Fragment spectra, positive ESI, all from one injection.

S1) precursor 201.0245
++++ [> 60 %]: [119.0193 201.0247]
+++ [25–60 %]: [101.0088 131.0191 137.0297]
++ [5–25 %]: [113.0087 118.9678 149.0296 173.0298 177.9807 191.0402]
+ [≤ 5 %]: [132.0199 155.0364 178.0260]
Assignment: No confident match or formula. Collision energy 27.5.

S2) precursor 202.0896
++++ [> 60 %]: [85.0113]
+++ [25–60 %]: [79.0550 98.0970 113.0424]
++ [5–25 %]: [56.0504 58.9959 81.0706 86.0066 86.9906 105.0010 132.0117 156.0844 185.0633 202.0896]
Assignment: Composition C9H16NO2S+; not identified further. Class: Carboxylic acids and derivatives. Estimated probability 0.99. Collision energy 27.5.
Fragment ions: 202.0896 precursor | 185.0633 C9H13O2S+ loss of NH3 | 156.0844 C8H14NS+ loss of CH2O2 | 132.0117 C4H6NO2S+ loss of C5H10 | 113.0424 C6H9S+ loss of C3H7NO2 | 105.0010 C3H5O2S+ loss of C6H11N | 98.0970 C6H12N+ | 86.9906 C3H3OS+ | 86.0066 C3H4NS+ | 85.0113 C4H5S+ | 81.0706 C6H9+ | 79.0550 C6H7+ | 58.9959 C2H3S+ | 56.0504 C3H6N+

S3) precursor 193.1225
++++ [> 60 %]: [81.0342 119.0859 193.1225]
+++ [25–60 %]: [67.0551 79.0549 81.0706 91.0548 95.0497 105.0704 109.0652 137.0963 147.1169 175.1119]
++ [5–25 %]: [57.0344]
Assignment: Composition C12H17O2+; not identified further. Estimated probability 1.00. Collision energy 27.5.
Fragment ions: 193.1225 precursor | 175.1119 C12H15O+ loss of H2O | 147.1169 C11H15+ loss of CH2O2 | 137.0963 C9H13O+ loss of C3H4O | 119.0859 C9H11+ loss of C3H6O2 | 109.0652 C7H9O+ loss of C5H8O | 105.0704 C8H9+ loss of C4H8O2 | 95.0497 C6H7O+ loss of C6H10O | 91.0548 C7H7+ | 81.0706 C6H9+ | 81.0342 C5H5O+ | 79.0549 C6H7+ | 67.0551 C5H7+ | 57.0344 C3H5O+

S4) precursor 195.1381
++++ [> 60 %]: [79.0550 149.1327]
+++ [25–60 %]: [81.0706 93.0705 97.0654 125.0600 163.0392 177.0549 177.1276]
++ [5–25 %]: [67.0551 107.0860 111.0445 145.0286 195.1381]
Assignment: Composition C12H19O2+; not identified further. Estimated probability 1.00. Collision energy 27.5.
Fragment ions: 195.1381 precursor | 177.1276 C12H17O+ loss of H2O | 149.1327 C11H17+ loss of CH2O2 | 125.0600 C7H9O2+ loss of C5H10 | 111.0445 C6H7O2+ loss of C6H12 | 107.0860 C8H11+ loss of C4H8O2 | 97.0654 C6H9O+ loss of C6H10O | 93.0705 C7H9+ | 81.0706 C6H9+ | 79.0550 C6H7+ | 67.0551 C5H7+

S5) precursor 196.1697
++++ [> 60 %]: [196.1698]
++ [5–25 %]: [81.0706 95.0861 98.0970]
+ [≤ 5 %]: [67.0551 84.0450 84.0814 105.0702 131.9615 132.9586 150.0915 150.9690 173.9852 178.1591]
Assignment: Composition C12H22NO+; not identified further. Estimated probability 1.00. Collision energy 27.5.
Possible structures for C12H21NO [M+H]+ (probability): 31% Pimeclone, O=C1CCCCC1CN1CCCCC1 | 11% 1-(4-methylpiperidin-2-yl)cyclohex-2-en-1-ol, CC1CCNC(C2(O)C=CCCC2)C1 | 8% 8-oxa-10-azatricyclo[8.4.0.03,7]tetradecane, C1CC2CC3CCCCN3COC2C1 | 50% other
Fragment ions: 196.1698 precursor | 178.1591 C12H20N+ loss of H2O | 105.0702 C8H9+ loss of C4H13NO | 98.0970 C6H12N+ loss of C6H10O | 95.0861 C7H11+ | 84.0814 C5H10N+ | 84.0450 C4H6NO+ | 81.0706 C6H9+ | 67.0551 C5H7+

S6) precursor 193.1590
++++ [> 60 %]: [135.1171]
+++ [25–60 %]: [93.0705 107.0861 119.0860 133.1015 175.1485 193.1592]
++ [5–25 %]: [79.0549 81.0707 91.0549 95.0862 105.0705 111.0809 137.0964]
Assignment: Likely formula C13H20O ([M+H]+, ion C13H21O+). Estimated probability 0.78. Collision energy 27.5.
Possible structures for C13H20O [M+H]+ (probability): 10% Ionone, CC(=O)C=CC1C(C)=CCCC1(C)C | 5% 1-(3-methyl-6-prop-1-en-2-ylcyclohex-2-en-1-yl)propan-2-one, C=C(C)C1CCC(C)=CC1CC(C)=O | 4% pseudoionone, CC(=O)C=CC=C(C)CCC=C(C)C | 81% other
Fragment ions: 193.1592 precursor | 175.1485 C13H19+ loss of H2O | 137.0964 C9H13O+ loss of C4H8 | 135.1171 C10H15+ loss of C3H6O | 133.1015 C10H13+ loss of C3H8O | 119.0860 C9H11+ loss of C4H10O | 111.0809 C7H11O+ loss of C6H10 | 107.0861 C8H11+ loss of C5H10O | 105.0705 C8H9+ loss of C5H12O | 95.0862 C7H11+ loss of C6H10O | 93.0705 C7H9+ | 91.0549 C7H7+ | 81.0707 C6H9+ | 79.0549 C6H7+

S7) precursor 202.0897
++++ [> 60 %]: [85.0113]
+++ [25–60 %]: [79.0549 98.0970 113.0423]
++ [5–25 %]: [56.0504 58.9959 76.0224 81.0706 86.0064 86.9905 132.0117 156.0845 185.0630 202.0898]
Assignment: Composition C9H16NO2S+; not identified further. Class: Carboxylic acids and derivatives. Estimated probability 0.99. Collision energy 27.5.
Fragment ions: 202.0898 precursor | 185.0630 C9H13O2S+ loss of NH3 | 156.0845 C8H14NS+ loss of CH2O2 | 132.0117 C4H6NO2S+ loss of C5H10 | 113.0423 C6H9S+ loss of C3H7NO2 | 98.0970 C6H12N+ | 86.9905 C3H3OS+ | 86.0064 C3H4NS+ | 85.0113 C4H5S+ | 81.0706 C6H9+ | 79.0549 C6H7+ | 76.0224 C2H6NS+ | 58.9959 C2H3S+ | 56.0504 C3H6N+

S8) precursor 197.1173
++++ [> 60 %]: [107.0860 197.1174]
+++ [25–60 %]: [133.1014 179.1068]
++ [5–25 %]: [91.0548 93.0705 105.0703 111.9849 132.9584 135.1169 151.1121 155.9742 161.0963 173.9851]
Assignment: Formula C11H16O3, ion [M+H]+. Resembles Loliolide (CC1(C)CC(O)CC2(C)OC(=O)C=C12) but not peak for peak; possibly an isomer. Belongs to Organoheterocyclic compounds > Benzofurans. Collision energy 27.5.
Fragment ions: 197.1174 precursor | 179.1068 C11H15O2+ loss of H2O | 161.0963 C11H13O+ loss of 2 H2O | 151.1121 C10H15O+ loss of CH2O2 | 135.1169 C10H15+ loss of CH2O3 | 133.1014 C10H13+ loss of CH2O2 + H2O | 107.0860 C8H11+ loss of C3H6O3 | 105.0703 C8H9+ loss of C3H8O3 | 93.0705 C7H9+ | 91.0548 C7H7+

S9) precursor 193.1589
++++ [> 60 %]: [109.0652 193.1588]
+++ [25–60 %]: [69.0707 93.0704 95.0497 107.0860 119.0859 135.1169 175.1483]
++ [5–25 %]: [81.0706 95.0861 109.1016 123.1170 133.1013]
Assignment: Composition C13H21O+; not identified further. Estimated probability 1.00. Collision energy 27.5.
Possible structures for C13H20O [M+H]+ (probability): 39% Ionone, CC(=O)C=CC1C(C)=CCCC1(C)C | 10% pseudoionone, CC(=O)C=CC=C(C)CCC=C(C)C | 4% 7-methyl-4-propan-2-yl-1,3,3a,4,5,7a-hexahydroinden-2-one, CC1=CCC(C(C)C)C2CC(=O)CC12 | 47% other
Fragment ions: 193.1588 precursor | 175.1483 C13H19+ loss of H2O | 135.1169 C10H15+ loss of C3H6O | 133.1013 C10H13+ loss of C3H8O | 123.1170 C9H15+ loss of C4H6O | 119.0859 C9H11+ loss of C4H10O | 109.1016 C8H13+ loss of C5H8O | 109.0652 C7H9O+ loss of C6H12 | 107.0860 C8H11+ loss of C5H10O | 95.0861 C7H11+ loss of C6H10O | 95.0497 C6H7O+ loss of C7H14 | 93.0704 C7H9+ | 81.0706 C6H9+ | 69.0707 C5H9+

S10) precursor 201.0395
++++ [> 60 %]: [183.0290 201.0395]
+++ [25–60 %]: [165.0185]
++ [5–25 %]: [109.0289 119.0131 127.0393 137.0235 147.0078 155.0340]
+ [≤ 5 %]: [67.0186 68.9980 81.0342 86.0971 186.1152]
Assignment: Likely formula C8H8O6 ([M+H]+, ion C8H9O6+). Estimated probability 0.83. Collision energy 27.5.
Possible structures for C8H8O6 [M+H]+ (probability): 8% 2,3,4,6-tetrahydroxy-5-methylbenzoic acid, Cc1c(O)c(O)c(O)c(C(=O)O)c1O | 4% 1-(2,3,4,5,6-pentahydroxyphenyl)ethanone, CC(=O)c1c(O)c(O)c(O)c(O)c1O (in silico) | 3% 2,3,4,5-tetrahydroxy-6-methylbenzoic acid, Cc1c(O)c(O)c(O)c(O)c1C(=O)O (in silico) | 3% O=C(O)c1c(O)cc(O)c(O)c1CO (in silico) | 82% other
Fragment ions: 201.0395 precursor | 183.0290 C8H7O5+ loss of H2O | 165.0185 C8H5O4+ loss of 2 H2O | 155.0340 C7H7O4+ loss of CH2O2 | 137.0235 C7H5O3+ loss of CH2O2 + H2O | 127.0393 C6H7O3+ loss of C2H2O3 | 109.0289 C6H5O2+ loss of C2H4O4 | 81.0342 C5H5O+ | 68.9980 C3HO2+ | 67.0186 C4H3O+

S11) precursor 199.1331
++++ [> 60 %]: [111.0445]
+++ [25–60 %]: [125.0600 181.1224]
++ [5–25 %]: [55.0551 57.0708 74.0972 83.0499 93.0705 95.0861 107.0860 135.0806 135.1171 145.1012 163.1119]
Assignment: Composition C11H19O3+; not identified further. Estimated probability 1.00. Collision energy 27.5.
Fragment ions: 181.1224 C11H17O2+ loss of H2O | 163.1119 C11H15O+ loss of 2 H2O | 145.1012 C11H13+ loss of 3 H2O | 135.1171 C10H15+ loss of CH2O2 + H2O | 135.0806 C9H11O+ loss of C2H8O2 | 125.0600 C7H9O2+ loss of C4H10O | 111.0445 C6H7O2+ loss of C5H12O | 107.0860 C8H11+ loss of C3H8O3 | 95.0861 C7H11+ | 93.0705 C7H9+ | 83.0499 C5H7O+ | 57.0708 C4H9+ | 55.0551 C4H7+

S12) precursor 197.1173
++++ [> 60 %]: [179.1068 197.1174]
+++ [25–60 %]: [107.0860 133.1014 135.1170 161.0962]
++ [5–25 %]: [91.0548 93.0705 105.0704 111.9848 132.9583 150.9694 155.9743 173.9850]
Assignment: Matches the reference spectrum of Loliolide. Formula C11H16O3, ion [M+H]+, structure CC1(C)CC(O)CC2(C)OC(=O)C=C12. (Benzofurans). Collision energy 27.5.
Fragment ions: 197.1174 precursor | 179.1068 C11H15O2+ loss of H2O | 161.0962 C11H13O+ loss of 2 H2O | 135.1170 C10H15+ loss of CH2O3 | 133.1014 C10H13+ loss of CH2O2 + H2O | 107.0860 C8H11+ loss of C3H6O3 | 105.0704 C8H9+ loss of C3H8O3 | 93.0705 C7H9+ | 91.0548 C7H7+

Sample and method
Species named by the depositors: Pleuropterus multiflorus
Instrument: Q Exactive
Data set: Reference metabolome of Pleuropterus multiflorus, several tissues, redundant spectra removed
